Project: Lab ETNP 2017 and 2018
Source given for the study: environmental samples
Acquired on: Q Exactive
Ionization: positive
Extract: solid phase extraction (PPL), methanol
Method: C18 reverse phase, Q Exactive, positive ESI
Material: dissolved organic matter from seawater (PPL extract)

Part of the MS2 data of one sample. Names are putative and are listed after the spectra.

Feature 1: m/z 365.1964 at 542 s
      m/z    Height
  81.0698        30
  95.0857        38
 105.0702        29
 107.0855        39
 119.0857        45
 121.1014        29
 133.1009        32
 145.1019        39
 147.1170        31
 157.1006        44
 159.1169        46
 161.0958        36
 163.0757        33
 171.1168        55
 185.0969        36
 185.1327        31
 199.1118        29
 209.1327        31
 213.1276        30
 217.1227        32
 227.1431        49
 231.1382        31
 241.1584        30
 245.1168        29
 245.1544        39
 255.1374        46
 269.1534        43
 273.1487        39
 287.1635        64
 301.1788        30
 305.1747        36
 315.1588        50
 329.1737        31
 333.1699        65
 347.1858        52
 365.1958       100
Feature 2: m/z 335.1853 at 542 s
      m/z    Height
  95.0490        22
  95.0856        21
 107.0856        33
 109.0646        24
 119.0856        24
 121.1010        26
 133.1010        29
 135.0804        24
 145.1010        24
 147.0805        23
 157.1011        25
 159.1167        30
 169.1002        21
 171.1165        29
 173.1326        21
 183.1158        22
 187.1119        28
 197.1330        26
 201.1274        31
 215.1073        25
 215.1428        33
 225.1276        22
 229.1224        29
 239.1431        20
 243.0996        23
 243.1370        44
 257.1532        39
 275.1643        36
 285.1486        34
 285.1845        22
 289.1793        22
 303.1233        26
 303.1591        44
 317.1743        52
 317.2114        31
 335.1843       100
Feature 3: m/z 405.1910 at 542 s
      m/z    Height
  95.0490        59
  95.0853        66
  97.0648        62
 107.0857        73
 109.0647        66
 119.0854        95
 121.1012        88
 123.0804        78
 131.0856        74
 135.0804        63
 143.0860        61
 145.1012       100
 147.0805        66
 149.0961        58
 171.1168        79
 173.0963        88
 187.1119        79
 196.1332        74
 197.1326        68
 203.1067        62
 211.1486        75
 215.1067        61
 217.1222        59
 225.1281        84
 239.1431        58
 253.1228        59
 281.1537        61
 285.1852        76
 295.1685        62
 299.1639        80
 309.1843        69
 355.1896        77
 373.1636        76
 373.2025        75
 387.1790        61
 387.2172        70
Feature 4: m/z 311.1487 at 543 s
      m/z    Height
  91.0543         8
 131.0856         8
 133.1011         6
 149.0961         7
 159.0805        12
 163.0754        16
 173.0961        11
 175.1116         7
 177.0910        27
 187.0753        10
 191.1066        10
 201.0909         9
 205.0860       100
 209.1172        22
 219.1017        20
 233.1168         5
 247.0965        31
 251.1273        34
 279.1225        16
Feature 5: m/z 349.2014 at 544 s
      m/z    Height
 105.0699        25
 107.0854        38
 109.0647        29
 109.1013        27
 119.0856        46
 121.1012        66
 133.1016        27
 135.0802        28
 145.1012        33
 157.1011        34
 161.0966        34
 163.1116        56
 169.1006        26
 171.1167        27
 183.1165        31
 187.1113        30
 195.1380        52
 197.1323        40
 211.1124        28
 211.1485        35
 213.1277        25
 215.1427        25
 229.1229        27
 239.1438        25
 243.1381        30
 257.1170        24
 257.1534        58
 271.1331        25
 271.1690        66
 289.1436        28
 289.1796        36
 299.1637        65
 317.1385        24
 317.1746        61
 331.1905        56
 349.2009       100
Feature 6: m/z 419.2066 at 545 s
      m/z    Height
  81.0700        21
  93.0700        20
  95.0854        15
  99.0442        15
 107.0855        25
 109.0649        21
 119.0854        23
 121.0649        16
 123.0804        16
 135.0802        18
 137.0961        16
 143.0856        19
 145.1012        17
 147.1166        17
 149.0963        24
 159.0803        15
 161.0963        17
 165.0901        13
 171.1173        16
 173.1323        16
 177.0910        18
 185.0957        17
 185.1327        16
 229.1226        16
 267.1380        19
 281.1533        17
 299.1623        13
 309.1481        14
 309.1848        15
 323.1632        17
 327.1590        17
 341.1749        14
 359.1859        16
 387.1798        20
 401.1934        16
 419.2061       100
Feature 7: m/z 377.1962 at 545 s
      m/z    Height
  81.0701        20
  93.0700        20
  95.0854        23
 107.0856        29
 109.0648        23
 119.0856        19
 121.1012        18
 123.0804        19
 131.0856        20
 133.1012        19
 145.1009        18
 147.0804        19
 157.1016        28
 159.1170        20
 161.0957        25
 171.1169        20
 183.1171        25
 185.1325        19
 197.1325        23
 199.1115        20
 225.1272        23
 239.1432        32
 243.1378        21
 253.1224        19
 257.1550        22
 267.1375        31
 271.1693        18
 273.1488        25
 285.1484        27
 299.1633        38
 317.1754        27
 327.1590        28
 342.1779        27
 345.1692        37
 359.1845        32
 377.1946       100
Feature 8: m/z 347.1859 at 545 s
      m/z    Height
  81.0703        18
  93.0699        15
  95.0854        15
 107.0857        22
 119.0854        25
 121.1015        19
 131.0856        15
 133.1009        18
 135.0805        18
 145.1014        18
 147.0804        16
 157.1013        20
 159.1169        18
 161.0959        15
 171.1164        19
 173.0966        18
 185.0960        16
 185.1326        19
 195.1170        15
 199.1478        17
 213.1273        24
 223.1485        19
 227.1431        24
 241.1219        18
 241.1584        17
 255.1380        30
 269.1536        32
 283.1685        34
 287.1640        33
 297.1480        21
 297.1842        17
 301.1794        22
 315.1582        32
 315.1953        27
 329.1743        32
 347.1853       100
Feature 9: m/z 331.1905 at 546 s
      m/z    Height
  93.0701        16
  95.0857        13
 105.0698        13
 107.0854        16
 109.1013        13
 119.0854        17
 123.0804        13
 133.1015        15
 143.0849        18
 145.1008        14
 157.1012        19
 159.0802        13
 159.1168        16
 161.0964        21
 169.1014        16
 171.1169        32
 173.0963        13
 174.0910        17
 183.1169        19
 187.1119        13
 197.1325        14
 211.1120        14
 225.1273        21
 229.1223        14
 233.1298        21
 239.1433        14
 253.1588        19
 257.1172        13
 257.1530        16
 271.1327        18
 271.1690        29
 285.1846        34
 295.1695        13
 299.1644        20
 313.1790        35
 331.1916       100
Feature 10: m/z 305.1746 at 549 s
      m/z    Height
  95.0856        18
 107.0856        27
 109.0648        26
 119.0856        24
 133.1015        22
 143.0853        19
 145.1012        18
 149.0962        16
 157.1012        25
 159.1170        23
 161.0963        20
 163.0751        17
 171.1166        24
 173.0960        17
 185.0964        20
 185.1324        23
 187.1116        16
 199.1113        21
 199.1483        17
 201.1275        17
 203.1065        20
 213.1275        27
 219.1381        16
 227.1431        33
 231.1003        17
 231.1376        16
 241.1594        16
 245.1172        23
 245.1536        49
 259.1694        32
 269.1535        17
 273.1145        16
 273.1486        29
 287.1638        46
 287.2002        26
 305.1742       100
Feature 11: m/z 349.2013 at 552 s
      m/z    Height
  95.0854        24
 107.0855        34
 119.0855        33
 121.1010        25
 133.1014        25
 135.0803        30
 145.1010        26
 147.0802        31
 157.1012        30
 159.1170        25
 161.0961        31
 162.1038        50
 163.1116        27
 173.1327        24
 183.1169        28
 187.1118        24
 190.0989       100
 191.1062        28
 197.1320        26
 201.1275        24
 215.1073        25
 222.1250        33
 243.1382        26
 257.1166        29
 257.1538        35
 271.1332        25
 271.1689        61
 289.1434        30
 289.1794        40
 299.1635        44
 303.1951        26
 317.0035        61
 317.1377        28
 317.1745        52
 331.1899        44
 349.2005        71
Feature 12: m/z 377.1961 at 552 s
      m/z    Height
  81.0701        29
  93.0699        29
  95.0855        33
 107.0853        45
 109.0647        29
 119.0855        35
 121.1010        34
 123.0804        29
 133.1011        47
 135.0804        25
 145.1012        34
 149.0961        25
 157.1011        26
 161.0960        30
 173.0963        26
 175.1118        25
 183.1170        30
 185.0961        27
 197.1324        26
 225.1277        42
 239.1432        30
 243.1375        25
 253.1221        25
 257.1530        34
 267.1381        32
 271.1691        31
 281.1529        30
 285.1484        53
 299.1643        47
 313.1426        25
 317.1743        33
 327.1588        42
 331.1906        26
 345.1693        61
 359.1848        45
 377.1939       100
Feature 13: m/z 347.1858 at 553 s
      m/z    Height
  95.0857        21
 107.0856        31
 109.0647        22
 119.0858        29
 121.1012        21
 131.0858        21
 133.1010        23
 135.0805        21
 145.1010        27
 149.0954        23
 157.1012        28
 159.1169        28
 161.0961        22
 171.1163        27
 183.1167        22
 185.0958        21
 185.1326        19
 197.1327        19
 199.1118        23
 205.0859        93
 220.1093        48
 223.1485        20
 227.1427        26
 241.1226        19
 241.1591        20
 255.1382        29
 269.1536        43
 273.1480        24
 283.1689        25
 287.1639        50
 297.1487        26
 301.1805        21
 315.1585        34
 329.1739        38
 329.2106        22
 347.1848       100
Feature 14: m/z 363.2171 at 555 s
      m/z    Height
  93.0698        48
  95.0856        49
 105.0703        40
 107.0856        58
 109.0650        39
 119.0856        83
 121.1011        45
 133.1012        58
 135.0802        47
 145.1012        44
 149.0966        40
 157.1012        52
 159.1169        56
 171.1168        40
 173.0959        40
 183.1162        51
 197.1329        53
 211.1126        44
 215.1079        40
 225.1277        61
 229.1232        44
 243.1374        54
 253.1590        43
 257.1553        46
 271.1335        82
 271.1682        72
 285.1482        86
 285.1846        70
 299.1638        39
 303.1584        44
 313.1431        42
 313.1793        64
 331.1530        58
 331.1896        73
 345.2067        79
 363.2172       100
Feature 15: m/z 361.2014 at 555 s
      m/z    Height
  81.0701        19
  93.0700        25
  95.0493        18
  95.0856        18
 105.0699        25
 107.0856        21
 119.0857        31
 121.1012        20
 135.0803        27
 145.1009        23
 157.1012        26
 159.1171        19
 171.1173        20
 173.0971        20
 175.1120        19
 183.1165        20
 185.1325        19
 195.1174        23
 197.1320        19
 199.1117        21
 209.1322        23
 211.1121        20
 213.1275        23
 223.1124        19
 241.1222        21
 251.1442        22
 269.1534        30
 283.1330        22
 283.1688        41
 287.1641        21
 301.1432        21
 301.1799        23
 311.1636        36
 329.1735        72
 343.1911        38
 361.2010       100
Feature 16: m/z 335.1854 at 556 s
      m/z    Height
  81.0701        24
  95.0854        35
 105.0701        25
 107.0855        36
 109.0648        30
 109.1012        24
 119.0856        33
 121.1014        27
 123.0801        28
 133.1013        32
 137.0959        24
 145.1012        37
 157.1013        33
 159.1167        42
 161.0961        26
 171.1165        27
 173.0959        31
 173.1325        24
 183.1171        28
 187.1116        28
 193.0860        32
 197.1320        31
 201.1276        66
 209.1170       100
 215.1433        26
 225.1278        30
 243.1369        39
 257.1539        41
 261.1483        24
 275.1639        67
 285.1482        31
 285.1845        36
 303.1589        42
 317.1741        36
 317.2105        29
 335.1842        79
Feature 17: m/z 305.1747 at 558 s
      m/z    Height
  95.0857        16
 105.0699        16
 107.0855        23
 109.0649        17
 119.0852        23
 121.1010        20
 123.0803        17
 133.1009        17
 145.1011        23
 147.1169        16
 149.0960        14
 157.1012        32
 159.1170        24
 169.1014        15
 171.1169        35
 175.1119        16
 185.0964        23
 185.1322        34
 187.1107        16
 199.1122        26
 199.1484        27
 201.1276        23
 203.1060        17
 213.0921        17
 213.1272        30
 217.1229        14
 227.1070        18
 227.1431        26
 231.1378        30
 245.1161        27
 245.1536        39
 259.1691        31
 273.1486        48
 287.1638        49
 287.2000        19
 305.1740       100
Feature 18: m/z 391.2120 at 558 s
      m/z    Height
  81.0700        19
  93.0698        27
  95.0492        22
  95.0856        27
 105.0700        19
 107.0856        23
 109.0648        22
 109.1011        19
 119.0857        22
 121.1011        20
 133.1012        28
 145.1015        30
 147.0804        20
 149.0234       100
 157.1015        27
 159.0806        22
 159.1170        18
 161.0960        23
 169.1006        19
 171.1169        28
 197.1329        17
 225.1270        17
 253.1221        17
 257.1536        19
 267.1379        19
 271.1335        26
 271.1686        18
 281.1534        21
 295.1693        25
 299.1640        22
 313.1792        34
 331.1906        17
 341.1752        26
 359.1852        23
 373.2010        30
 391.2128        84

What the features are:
1 (365.1964): Likely formula C20H28O6 ([M+H]+, ion C20H29O6+).
Annotated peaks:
- 365.1958 = C20H29O6+ (precursor)
- 347.1858 = C20H27O5+ loss of H2O
- 333.1699 = C19H25O5+ loss of CH4O
- 329.1737 = C20H25O4+ loss of 2 H2O
- 315.1588 = C19H23O4+ loss of CH6O2
- 305.1747 = C18H25O4+ loss of C2H4O2
- 301.1788 = C19H25O3+ loss of CH2O2 + H2O
- 287.1635 = C18H23O3+ loss of C2H6O3
- 273.1487 = C17H21O3+ loss of C3H8O3
- 269.1534 = C18H21O2+ loss of C2H8O4
- 255.1374 = C17H19O2+ loss of C3H10O4
- 245.1544 = C16H21O2+ loss of C4H8O4
- 245.1168 = C15H17O3+ loss of C5H12O3
- 241.1584 = C17H21O+ loss of C3H8O5
- 231.1382 = C15H19O2+ loss of C5H10O4
- 227.1431 = C16H19O+ loss of C4H10O5
- 217.1227 = C14H17O2+ loss of C6H12O4
- 213.1276 = C15H17O+ loss of C5H12O5
- 199.1118 = C14H15O+ loss of C6H14O5
- 185.1327 = C14H17+ loss of C6H12O6
- 185.0969 = C13H13O+ loss of C7H16O5
- 171.1168 = C13H15+ loss of C7H14O6
- 163.0757 = C10H11O2+
- 161.0958 = C11H13O+
- 159.1169 = C12H15+
- 157.1006 = C12H13+
- 147.1170 = C11H15+
- 145.1019 = C11H13+
- 133.1009 = C10H13+
- 121.1014 = C9H13+
- 119.0857 = C9H11+
- 107.0855 = C8H11+
- 105.0702 = C8H9+
- 95.0857 = C7H11+
- 81.0698 = C6H9+
2 (335.1853): Ion formula C19H27O5+; adduct and structure open.
Annotated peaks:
- 335.1843 = C19H27O5+ (precursor)
- 317.1743 = C19H25O4+ loss of H2O
- 303.1591 = C18H23O4+ loss of CH4O
- 289.1793 = C18H25O3+ loss of CH2O2
- 285.1486 = C18H21O3+ loss of CH6O2
- 275.1643 = C17H23O3+ loss of C2H4O2
- 257.1532 = C17H21O2+ loss of C2H6O3
- 239.1431 = C17H19O+ loss of C2H8O4
- 229.1224 = C15H17O2+ loss of C4H10O3
- 225.1276 = C16H17O+ loss of C3H10O4
- 215.1428 = C15H19O+ loss of C4H8O4
- 215.1073 = C14H15O2+ loss of C5H12O3
- 201.1274 = C14H17O+ loss of C5H10O4
- 197.1330 = C15H17+ loss of C4H10O5
- 187.1119 = C13H15O+ loss of C6H12O4
- 173.1326 = C13H17+ loss of C6H10O5
- 171.1165 = C13H15+ loss of C6H12O5
- 159.1167 = C12H15+ loss of C7H12O5
- 157.1011 = C12H13+ loss of C7H14O5
- 147.0805 = C10H11O+ loss of C9H16O4
- 145.1010 = C11H13+ loss of C8H14O5
- 135.0804 = C9H11O+
- 133.1010 = C10H13+
- 121.1010 = C9H13+
- 119.0856 = C9H11+
- 109.0646 = C7H9O+
- 107.0856 = C8H11+
- 95.0856 = C7H11+
- 95.0490 = C6H7O+
3 (405.1910): No annotation.
4 (311.1487): Likely formula C16H22O6 ([M+H]+, ion C16H23O6+).
Annotated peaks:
- 279.1225 = C15H19O5+ loss of CH4O
- 251.1273 = C14H19O4+ loss of C2H4O2
- 247.0965 = C14H15O4+ loss of C2H8O2
- 233.1168 = C14H17O3+ loss of C2H6O3
- 219.1017 = C13H15O3+ loss of C3H8O3
- 209.1172 = C12H17O3+ loss of C4H6O3
- 205.0860 = C12H13O3+ loss of C4H10O3
- 201.0909 = C13H13O2+ loss of C3H10O4
- 191.1066 = C12H15O2+ loss of C4H8O4
- 177.0910 = C11H13O2+ loss of C5H10O4
- 175.1116 = C12H15O+ loss of C4H8O5
- 173.0961 = C12H13O+ loss of C4H10O5
- 163.0754 = C10H11O2+ loss of C6H12O4
- 159.0805 = C11H11O+ loss of C5H12O5
- 149.0961 = C10H13O+ loss of C6H10O5
- 133.1011 = C10H13+ loss of C6H10O6
- 131.0856 = C10H11+ loss of C6H12O6
- 91.0543 = C7H7+
Chance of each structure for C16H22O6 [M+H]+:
- COC(=O)CCc1oc(CCCC(C)=O)c(C)c1C(=O)OC (12%)
- trimethyl 6,7-dimethylidenecyclooctane-1,1,4-tricarboxylate, C=C1CC(C(=O)OC)CCC(C(=O)OC)(C(=O)OC)CC1=C (3%)
- not listed (85%)
5 (349.2014): Ion formula C20H29O5+; adduct and structure open.
Annotated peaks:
- 349.2009 = C20H29O5+ (precursor)
- 331.1905 = C20H27O4+ loss of H2O
- 317.1746 = C19H25O4+ loss of CH4O
- 299.1637 = C19H23O3+ loss of CH6O2
- 289.1796 = C18H25O3+ loss of C2H4O2
- 289.1436 = C17H21O4+ loss of C3H8O
- 271.1690 = C18H23O2+ loss of C2H6O3
- 271.1331 = C17H19O3+ loss of C3H10O2
- 257.1534 = C17H21O2+ loss of C3H8O3
- 243.1381 = C16H19O2+ loss of C4H10O3
- 239.1438 = C17H19O+ loss of C3H10O4
- 229.1229 = C15H17O2+ loss of C5H12O3
- 215.1427 = C15H19O+ loss of C5H10O4
- 213.1277 = C15H17O+ loss of C5H12O4
- 211.1485 = C16H19+ loss of C4H10O5
- 197.1323 = C15H17+ loss of C5H12O5
- 195.1380 = C12H19O2+ loss of C8H10O3
- 187.1113 = C13H15O+ loss of C7H14O4
- 183.1165 = C14H15+ loss of C6H14O5
- 171.1167 = C13H15+ loss of C7H14O5
- 169.1006 = C13H13+ loss of C7H16O5
- 163.1116 = C11H15O+ loss of C9H14O4
- 161.0966 = C11H13O+ loss of C9H16O4
- 157.1011 = C12H13+ loss of C8H16O5
- 145.1012 = C11H13+
- 135.0802 = C9H11O+
- 133.1016 = C10H13+
- 121.1012 = C9H13+
- 119.0856 = C9H11+
- 109.1013 = C8H13+
- 109.0647 = C7H9O+
- 107.0854 = C8H11+
- 105.0699 = C8H9+
6 (419.2066): Ion formula C23H31O7+; adduct and structure open.
Annotated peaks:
- 419.2061 = C23H31O7+ (precursor)
- 387.1798 = C22H27O6+ loss of CH4O
- 359.1859 = C21H27O5+ loss of C2H4O2
- 341.1749 = C21H25O4+ loss of C2H6O3
- 327.1590 = C20H23O4+ loss of C3H8O3
- 323.1632 = C21H23O3+ loss of C2H8O4
- 309.1848 = C21H25O2+ loss of C2H6O5
- 309.1481 = C20H21O3+ loss of C3H10O4
- 281.1533 = C19H21O2+ loss of C4H10O5
- 267.1380 = C18H19O2+ loss of C5H12O5
- 229.1226 = C15H17O2+ loss of C8H14O5
- 185.1327 = C14H17+
- 185.0957 = C13H13O+
- 177.0910 = C11H13O2+
- 173.1323 = C13H17+
- 171.1173 = C13H15+
- 165.0901 = C10H13O2+
- 161.0963 = C11H13O+
- 159.0803 = C11H11O+
- 149.0963 = C10H13O+
- 147.1166 = C11H15+
- 145.1012 = C11H13+
- 143.0856 = C11H11+
- 137.0961 = C9H13O+
- 135.0802 = C9H11O+
- 123.0804 = C8H11O+
- 121.0649 = C8H9O+
- 119.0854 = C9H11+
- 109.0649 = C7H9O+
- 107.0855 = C8H11+
- 99.0442 = C5H7O2+
- 95.0854 = C7H11+
- 93.0700 = C7H9+
- 81.0700 = C6H9+
7 (377.1962): Ion formula C21H29O6+; adduct and structure open.
Annotated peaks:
- 377.1946 = C21H29O6+ (precursor)
- 359.1845 = C21H27O5+ loss of H2O
- 345.1692 = C20H25O5+ loss of CH4O
- 327.1590 = C20H23O4+ loss of CH6O2
- 317.1754 = C19H25O4+ loss of C2H4O2
- 299.1633 = C19H23O3+ loss of C2H6O3
- 285.1484 = C18H21O3+ loss of C3H8O3
- 273.1488 = C17H21O3+ loss of C4H8O3
- 271.1693 = C18H23O2+ loss of C3H6O4
- 267.1375 = C18H19O2+ loss of C3H10O4
- 243.1378 = C16H19O2+ loss of C5H10O4
- 239.1432 = C17H19O+ loss of C4H10O5
- 225.1272 = C16H17O+ loss of C5H12O5
- 199.1115 = C14H15O+ loss of C7H14O5
- 197.1325 = C15H17+ loss of C6H12O6
- 185.1325 = C14H17+ loss of C7H12O6
- 183.1171 = C14H15+ loss of C7H14O6
- 171.1169 = C13H15+
- 161.0957 = C11H13O+
- 159.1170 = C12H15+
- 157.1016 = C12H13+
- 147.0804 = C10H11O+
- 145.1009 = C11H13+
- 133.1012 = C10H13+
- 131.0856 = C10H11+
- 123.0804 = C8H11O+
- 121.1012 = C9H13+
- 119.0856 = C9H11+
- 109.0648 = C7H9O+
- 107.0856 = C8H11+
- 95.0854 = C7H11+
- 93.0700 = C7H9+
- 81.0701 = C6H9+
8 (347.1859): Ion formula C20H27O5+; adduct and structure open.
Annotated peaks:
- 347.1853 = C20H27O5+ (precursor)
- 329.1743 = C20H25O4+ loss of H2O
- 315.1582 = C19H23O4+ loss of CH4O
- 301.1794 = C19H25O3+ loss of CH2O2
- 297.1480 = C19H21O3+ loss of CH6O2
- 287.1640 = C18H23O3+ loss of C2H4O2
- 283.1685 = C19H23O2+ loss of CH2O2 + H2O
- 269.1536 = C18H21O2+ loss of C2H6O3
- 255.1380 = C17H19O2+ loss of C3H8O3
- 241.1584 = C17H21O+ loss of C3H6O4
- 241.1219 = C16H17O2+ loss of C4H10O3
- 227.1431 = C16H19O+ loss of C4H8O4
- 223.1485 = C17H19+ loss of C3H8O5
- 213.1273 = C15H17O+ loss of C5H10O4
- 199.1478 = C15H19+ loss of C5H8O5
- 195.1170 = C15H15+ loss of C5H12O5
- 185.1326 = C14H17+ loss of C6H10O5
- 185.0960 = C13H13O+ loss of C7H14O4
- 173.0966 = C12H13O+ loss of C8H14O4
- 171.1164 = C13H15+ loss of C7H12O5
- 161.0959 = C11H13O+ loss of C9H14O4
- 159.1169 = C12H15+ loss of C8H12O5
- 157.1013 = C12H13+ loss of C8H14O5
- 147.0804 = C10H11O+
- 145.1014 = C11H13+
- 135.0805 = C9H11O+
- 133.1009 = C10H13+
- 131.0856 = C10H11+
- 121.1015 = C9H13+
- 119.0854 = C9H11+
- 107.0857 = C8H11+
- 95.0854 = C7H11+
- 93.0699 = C7H9+
- 81.0703 = C6H9+
9 (331.1905): Ion formula C20H27O4+; adduct and structure open.
Annotated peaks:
- 331.1916 = C20H27O4+ (precursor)
- 313.1790 = C20H25O3+ loss of H2O
- 299.1644 = C19H23O3+ loss of CH4O
- 295.1695 = C20H23O2+ loss of 2 H2O
- 285.1846 = C19H25O2+ loss of CH2O2
- 271.1690 = C18H23O2+ loss of C2H4O2
- 271.1327 = C17H19O3+ loss of C3H8O
- 257.1530 = C17H21O2+ loss of C3H6O2
- 257.1172 = C16H17O3+ loss of C4H10O
- 253.1588 = C18H21O+ loss of C2H6O3
- 239.1433 = C17H19O+ loss of C3H8O3
- 229.1223 = C15H17O2+ loss of C5H10O2
- 225.1273 = C16H17O+ loss of C4H10O3
- 211.1120 = C15H15O+ loss of C5H12O3
- 197.1325 = C15H17+ loss of C5H10O4
- 187.1119 = C13H15O+ loss of C7H12O3
- 183.1169 = C14H15+ loss of C6H12O4
- 173.0963 = C12H13O+ loss of C8H14O3
- 171.1169 = C13H15+ loss of C7H12O4
- 169.1014 = C13H13+ loss of C7H14O4
- 161.0964 = C11H13O+ loss of C9H14O3
- 159.1168 = C12H15+ loss of C8H12O4
- 159.0802 = C11H11O+ loss of C9H16O3
- 157.1012 = C12H13+ loss of C8H14O4
- 145.1008 = C11H13+ loss of C9H14O4
- 143.0849 = C11H11+ loss of C9H16O4
- 133.1015 = C10H13+ loss of C10H14O4
- 123.0804 = C8H11O+
- 119.0854 = C9H11+
- 109.1013 = C8H13+
- 107.0854 = C8H11+
- 105.0698 = C8H9+
- 95.0857 = C7H11+
- 93.0701 = C7H9+
10 (305.1746): Ion formula C18H25O4+; adduct and structure open.
Annotated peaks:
- 305.1742 = C18H25O4+ (precursor)
- 287.1638 = C18H23O3+ loss of H2O
- 273.1486 = C17H21O3+ loss of CH4O
- 269.1535 = C18H21O2+ loss of 2 H2O
- 259.1694 = C17H23O2+ loss of CH2O2
- 245.1536 = C16H21O2+ loss of C2H4O2
- 245.1172 = C15H17O3+ loss of C3H8O
- 241.1594 = C17H21O+ loss of CH2O2 + H2O
- 231.1376 = C15H19O2+ loss of C3H6O2
- 227.1431 = C16H19O+ loss of C2H6O3
- 219.1381 = C14H19O2+ loss of C4H6O2
- 213.1275 = C15H17O+ loss of C3H8O3
- 203.1065 = C13H15O2+ loss of C5H10O2
- 201.1275 = C14H17O+ loss of C4H8O3
- 199.1483 = C15H19+ loss of C3H6O4
- 199.1113 = C14H15O+ loss of C4H10O3
- 187.1116 = C13H15O+ loss of C5H10O3
- 185.1324 = C14H17+ loss of C4H8O4
- 185.0964 = C13H13O+ loss of C5H12O3
- 173.0960 = C12H13O+ loss of C6H12O3
- 171.1166 = C13H15+ loss of C5H10O4
- 163.0751 = C10H11O2+ loss of C8H14O2
- 161.0963 = C11H13O+ loss of C7H12O3
- 159.1170 = C12H15+ loss of C6H10O4
- 157.1012 = C12H13+ loss of C6H12O4
- 149.0962 = C10H13O+ loss of C8H12O3
- 145.1012 = C11H13+ loss of C7H12O4
- 143.0853 = C11H11+ loss of C7H14O4
- 133.1015 = C10H13+ loss of C8H12O4
- 119.0856 = C9H11+ loss of C9H14O4
- 109.0648 = C7H9O+ loss of C11H16O3
- 107.0856 = C8H11+ loss of C10H14O4
- 95.0856 = C7H11+
11 (349.2013): Ion formula C20H29O5+; adduct and structure open.
Annotated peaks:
- 349.2005 = C20H29O5+ (precursor)
- 331.1899 = C20H27O4+ loss of H2O
- 317.1745 = C19H25O4+ loss of CH4O
- 303.1951 = C19H27O3+ loss of CH2O2
- 299.1635 = C19H23O3+ loss of CH6O2
- 289.1794 = C18H25O3+ loss of C2H4O2
- 289.1434 = C17H21O4+ loss of C3H8O
- 271.1689 = C18H23O2+ loss of C2H6O3
- 271.1332 = C17H19O3+ loss of C3H10O2
- 257.1538 = C17H21O2+ loss of C3H8O3
- 243.1382 = C16H19O2+ loss of C4H10O3
- 222.1250 = C13H18O3+•
- 215.1073 = C14H15O2+ loss of C6H14O3
- 201.1275 = C14H17O+ loss of C6H12O4
- 197.1320 = C15H17+ loss of C5H12O5
- 191.1062 = C12H15O2+ loss of C8H14O3
- 190.0989 = C12H14O2+•
- 187.1118 = C13H15O+ loss of C7H14O4
- 183.1169 = C14H15+ loss of C6H14O5
- 173.1327 = C13H17+ loss of C7H12O5
- 163.1116 = C11H15O+ loss of C9H14O4
- 162.1038 = C11H14O+•
- 161.0961 = C11H13O+ loss of C9H16O4
- 159.1170 = C12H15+ loss of C8H14O5
- 157.1012 = C12H13+ loss of C8H16O5
- 147.0802 = C10H11O+
- 145.1010 = C11H13+
- 135.0803 = C9H11O+
- 133.1014 = C10H13+
- 121.1010 = C9H13+
- 119.0855 = C9H11+
- 107.0855 = C8H11+
- 95.0854 = C7H11+
12 (377.1961): Ion formula C21H29O6+; adduct and structure open. Class: Prenol lipids.
Annotated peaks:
- 377.1939 = C21H29O6+ (precursor)
- 359.1848 = C21H27O5+ loss of H2O
- 345.1693 = C20H25O5+ loss of CH4O
- 331.1906 = C20H27O4+ loss of CH2O2
- 327.1588 = C20H23O4+ loss of CH6O2
- 317.1743 = C19H25O4+ loss of C2H4O2
- 313.1426 = C19H21O4+ loss of C2H8O2
- 299.1643 = C19H23O3+ loss of C2H6O3
- 285.1484 = C18H21O3+ loss of C3H8O3
- 281.1529 = C19H21O2+ loss of C2H8O4
- 271.1691 = C18H23O2+ loss of C3H6O4
- 267.1381 = C18H19O2+ loss of C3H10O4
- 257.1530 = C17H21O2+ loss of C4H8O4
- 243.1375 = C16H19O2+ loss of C5H10O4
- 239.1432 = C17H19O+ loss of C4H10O5
- 225.1277 = C16H17O+ loss of C5H12O5
- 197.1324 = C15H17+ loss of C6H12O6
- 185.0961 = C13H13O+ loss of C8H16O5
- 183.1170 = C14H15+ loss of C7H14O6
- 175.1118 = C12H15O+
- 173.0963 = C12H13O+
- 161.0960 = C11H13O+
- 157.1011 = C12H13+
- 149.0961 = C10H13O+
- 145.1012 = C11H13+
- 135.0804 = C9H11O+
- 133.1011 = C10H13+
- 123.0804 = C8H11O+
- 121.1010 = C9H13+
- 119.0855 = C9H11+
- 109.0647 = C7H9O+
- 107.0853 = C8H11+
- 95.0855 = C7H11+
- 93.0699 = C7H9+
- 81.0701 = C6H9+
13 (347.1858): Ion formula C20H27O5+; adduct and structure open.
Annotated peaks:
- 347.1848 = C20H27O5+ (precursor)
- 329.1739 = C20H25O4+ loss of H2O
- 315.1585 = C19H23O4+ loss of CH4O
- 301.1805 = C19H25O3+ loss of CH2O2
- 297.1487 = C19H21O3+ loss of CH6O2
- 287.1639 = C18H23O3+ loss of C2H4O2
- 283.1689 = C19H23O2+ loss of CH2O2 + H2O
- 273.1480 = C17H21O3+ loss of C3H6O2
- 269.1536 = C18H21O2+ loss of C2H6O3
- 255.1382 = C17H19O2+ loss of C3H8O3
- 241.1591 = C17H21O+ loss of C3H6O4
- 241.1226 = C16H17O2+ loss of C4H10O3
- 227.1427 = C16H19O+ loss of C4H8O4
- 223.1485 = C17H19+ loss of C3H8O5
- 220.1093 = C13H16O3+•
- 205.0859 = C12H13O3+ loss of C8H14O2
- 199.1118 = C14H15O+ loss of C6H12O4
- 197.1327 = C15H17+ loss of C5H10O5
- 185.1326 = C14H17+ loss of C6H10O5
- 185.0958 = C13H13O+ loss of C7H14O4
- 183.1167 = C14H15+ loss of C6H12O5
- 171.1163 = C13H15+ loss of C7H12O5
- 161.0961 = C11H13O+ loss of C9H14O4
- 159.1169 = C12H15+ loss of C8H12O5
- 157.1012 = C12H13+ loss of C8H14O5
- 149.0954 = C10H13O+ loss of C10H14O4
- 145.1010 = C11H13+
- 135.0805 = C9H11O+
- 133.1010 = C10H13+
- 131.0858 = C10H11+
- 121.1012 = C9H13+
- 119.0858 = C9H11+
- 109.0647 = C7H9O+
- 107.0856 = C8H11+
- 95.0857 = C7H11+
14 (363.2171): Ion formula C21H31O5+; adduct and structure open.
Annotated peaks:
- 363.2172 = C21H31O5+ (precursor)
- 345.2067 = C21H29O4+ loss of H2O
- 331.1896 = C20H27O4+ loss of CH4O
- 313.1793 = C20H25O3+ loss of CH6O2
- 303.1584 = C18H23O4+ loss of C3H8O
- 299.1638 = C19H23O3+ loss of C2H8O2
- 285.1846 = C19H25O2+ loss of C2H6O3
- 285.1482 = C18H21O3+ loss of C3H10O2
- 253.1590 = C18H21O+ loss of C3H10O4
- 243.1374 = C16H19O2+ loss of C5H12O3
- 229.1232 = C15H17O2+ loss of C6H14O3
- 197.1329 = C15H17+ loss of C6H14O5
- 183.1162 = C14H15+ loss of C7H16O5
- 173.0959 = C12H13O+ loss of C9H18O4
- 171.1168 = C13H15+ loss of C8H16O5
- 159.1169 = C12H15+
- 157.1012 = C12H13+
- 149.0966 = C10H13O+
- 145.1012 = C11H13+
- 135.0802 = C9H11O+
- 133.1012 = C10H13+
- 121.1011 = C9H13+
- 119.0856 = C9H11+
- 109.0650 = C7H9O+
- 107.0856 = C8H11+
- 105.0703 = C8H9+
- 95.0856 = C7H11+
- 93.0698 = C7H9+
15 (361.2014): Ion formula C21H29O5+; adduct and structure open.
Annotated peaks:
- 361.2010 = C21H29O5+ (precursor)
- 343.1911 = C21H27O4+ loss of H2O
- 329.1735 = C20H25O4+ loss of CH4O
- 311.1636 = C20H23O3+ loss of CH6O2
- 301.1799 = C19H25O3+ loss of C2H4O2
- 301.1432 = C18H21O4+ loss of C3H8O
- 287.1641 = C18H23O3+ loss of C3H6O2
- 283.1688 = C19H23O2+ loss of C2H6O3
- 283.1330 = C18H19O3+ loss of C3H10O2
- 269.1534 = C18H21O2+ loss of C3H8O3
- 241.1222 = C16H17O2+ loss of C5H12O3
- 213.1275 = C15H17O+ loss of C6H12O4
- 211.1121 = C15H15O+ loss of C6H14O4
- 209.1322 = C16H17+ loss of C5H12O5
- 199.1117 = C14H15O+ loss of C7H14O4
- 197.1320 = C15H17+ loss of C6H12O5
- 195.1174 = C15H15+ loss of C6H14O5
- 185.1325 = C14H17+ loss of C7H12O5
- 183.1165 = C14H15+ loss of C7H14O5
- 175.1120 = C12H15O+ loss of C9H14O4
- 173.0971 = C12H13O+ loss of C9H16O4
- 171.1173 = C13H15+ loss of C8H14O5
- 159.1171 = C12H15+
- 157.1012 = C12H13+
- 145.1009 = C11H13+
- 135.0803 = C9H11O+
- 121.1012 = C9H13+
- 119.0857 = C9H11+
- 107.0856 = C8H11+
- 105.0699 = C8H9+
- 95.0856 = C7H11+
- 95.0493 = C6H7O+
- 93.0700 = C7H9+
- 81.0701 = C6H9+
16 (335.1854): Ion formula C19H27O5+; adduct and structure open.
Annotated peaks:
- 335.1842 = C19H27O5+ (precursor)
- 317.1741 = C19H25O4+ loss of H2O
- 303.1589 = C18H23O4+ loss of CH4O
- 285.1482 = C18H21O3+ loss of CH6O2
- 275.1639 = C17H23O3+ loss of C2H4O2
- 261.1483 = C16H21O3+ loss of C3H6O2
- 257.1539 = C17H21O2+ loss of C2H6O3
- 225.1278 = C16H17O+ loss of C3H10O4
- 215.1433 = C15H19O+ loss of C4H8O4
- 209.1170 = C12H17O3+ loss of C7H10O2
- 201.1276 = C14H17O+ loss of C5H10O4
- 197.1320 = C15H17+ loss of C4H10O5
- 193.0860 = C11H13O3+ loss of C8H14O2
- 187.1116 = C13H15O+ loss of C6H12O4
- 183.1171 = C14H15+ loss of C5H12O5
- 173.1325 = C13H17+ loss of C6H10O5
- 173.0959 = C12H13O+ loss of C7H14O4
- 171.1165 = C13H15+ loss of C6H12O5
- 161.0961 = C11H13O+ loss of C8H14O4
- 159.1167 = C12H15+ loss of C7H12O5
- 157.1013 = C12H13+ loss of C7H14O5
- 145.1012 = C11H13+ loss of C8H14O5
- 137.0959 = C9H13O+ loss of C10H14O4
- 133.1013 = C10H13+
- 123.0801 = C8H11O+
- 121.1014 = C9H13+
- 119.0856 = C9H11+
- 109.1012 = C8H13+
- 109.0648 = C7H9O+
- 107.0855 = C8H11+
- 105.0701 = C8H9+
- 95.0854 = C7H11+
- 81.0701 = C6H9+
17 (305.1747): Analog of Damsin (C=C1C(=O)OC2C1CCC(C)C1CCC(=O)C12C); mass difference +56.0262, +C3H4O. That gives C18H24O4 ([M+H]+). The link is tentative.
Annotated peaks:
- 305.1740 = C18H25O4+ (precursor)
- 287.1638 = C18H23O3+ loss of H2O
- 259.1691 = C17H23O2+ loss of CH2O2
- 245.1536 = C16H21O2+ loss of C2H4O2
- 231.1378 = C15H19O2+ loss of C3H6O2
- 227.1431 = C16H19O+ loss of C2H6O3
- 227.1070 = C15H15O2+ loss of C3H10O2
- 217.1229 = C14H17O2+ loss of C4H8O2
- 213.1272 = C15H17O+ loss of C3H8O3
- 203.1060 = C13H15O2+ loss of C5H10O2
- 201.1276 = C14H17O+ loss of C4H8O3
- 199.1122 = C14H15O+ loss of C4H10O3
- 185.1322 = C14H17+ loss of C4H8O4
- 185.0964 = C13H13O+ loss of C5H12O3
- 175.1119 = C12H15O+ loss of C6H10O3
- 171.1169 = C13H15+ loss of C5H10O4
- 169.1014 = C13H13+ loss of C5H12O4
- 159.1170 = C12H15+ loss of C6H10O4
- 157.1012 = C12H13+ loss of C6H12O4
- 149.0960 = C10H13O+ loss of C8H12O3
- 147.1169 = C11H15+ loss of C7H10O4
- 145.1011 = C11H13+ loss of C7H12O4
- 133.1009 = C10H13+ loss of C8H12O4
- 123.0803 = C8H11O+ loss of C10H14O3
- 121.1010 = C9H13+ loss of C9H12O4
- 119.0852 = C9H11+ loss of C9H14O4
- 109.0649 = C7H9O+ loss of C11H16O3
- 107.0855 = C8H11+ loss of C10H14O4
- 105.0699 = C8H9+
- 95.0857 = C7H11+
18 (391.2120): Ion formula C22H31O6+; adduct and structure open.
Annotated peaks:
- 391.2128 = C22H31O6+ (precursor)
- 373.2010 = C22H29O5+ loss of H2O
- 359.1852 = C21H27O5+ loss of CH4O
- 341.1752 = C21H25O4+ loss of CH6O2
- 331.1906 = C20H27O4+ loss of C2H4O2
- 313.1792 = C20H25O3+ loss of C2H6O3
- 299.1640 = C19H23O3+ loss of C3H8O3
- 295.1693 = C20H23O2+ loss of C2H8O4
- 281.1534 = C19H21O2+ loss of C3H10O4
- 271.1686 = C18H23O2+ loss of C4H8O4
- 271.1335 = C17H19O3+ loss of C5H12O3
- 257.1536 = C17H21O2+ loss of C5H10O4
- 225.1270 = C16H17O+ loss of C6H14O5
- 197.1329 = C15H17+ loss of C7H14O6
- 171.1169 = C13H15+
- 169.1006 = C13H13+
- 161.0960 = C11H13O+
- 159.1170 = C12H15+
- 159.0806 = C11H11O+
- 157.1015 = C12H13+
- 149.0234 = C8H5O3+
- 147.0804 = C10H11O+
- 145.1015 = C11H13+
- 133.1012 = C10H13+
- 121.1011 = C9H13+
- 119.0857 = C9H11+
- 109.1011 = C8H13+
- 109.0648 = C7H9O+
- 107.0856 = C8H11+
- 105.0700 = C8H9+
- 95.0856 = C7H11+
- 95.0492 = C6H7O+
- 93.0698 = C7H9+
- 81.0700 = C6H9+
